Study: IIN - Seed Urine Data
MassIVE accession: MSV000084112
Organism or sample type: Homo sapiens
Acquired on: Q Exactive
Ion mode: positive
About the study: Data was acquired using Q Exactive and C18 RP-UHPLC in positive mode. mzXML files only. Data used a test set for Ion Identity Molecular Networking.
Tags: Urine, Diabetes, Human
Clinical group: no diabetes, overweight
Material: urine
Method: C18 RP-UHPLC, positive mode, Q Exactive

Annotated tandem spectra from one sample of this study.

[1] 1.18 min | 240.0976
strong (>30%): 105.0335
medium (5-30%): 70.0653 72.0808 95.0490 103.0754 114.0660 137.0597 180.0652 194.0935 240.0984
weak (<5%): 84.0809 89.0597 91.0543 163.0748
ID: Composition C10H14N3O4+; not identified further.
Fragment ions: m/z 70.0653 C4H8N+; m/z 72.0808 C4H10N+; m/z 84.0809 C5H10N+; m/z 89.0597 C4H9O2+; m/z 91.0543 C7H7+; m/z 95.0490 C6H7O+; m/z 103.0754 C5H11O2+; m/z 105.0335 C7H5O+; m/z 114.0660 C4H8N3O+; m/z 137.0597 C8H9O2+; m/z 180.0652 C9H10NO3+; m/z 240.0984 C10H14N3O4+ (precursor)

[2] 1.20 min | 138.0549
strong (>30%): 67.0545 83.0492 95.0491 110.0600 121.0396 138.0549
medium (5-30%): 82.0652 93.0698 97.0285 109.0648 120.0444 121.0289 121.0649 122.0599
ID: Composition C7H8NO2+; not identified further.
Fragment ions: m/z 67.0545 C5H7+; m/z 82.0652 C5H8N+; m/z 83.0492 C5H7O+; m/z 95.0491 C6H7O+; m/z 97.0285 C5H5O2+; m/z 110.0600 C6H8NO+; m/z 120.0444 C7H6NO+; m/z 121.0289 C7H5O2+; m/z 138.0549 C7H8NO2+ (precursor)

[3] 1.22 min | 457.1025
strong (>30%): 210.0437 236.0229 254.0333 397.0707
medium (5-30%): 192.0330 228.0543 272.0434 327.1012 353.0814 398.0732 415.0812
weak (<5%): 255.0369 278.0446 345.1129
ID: Unassigned.
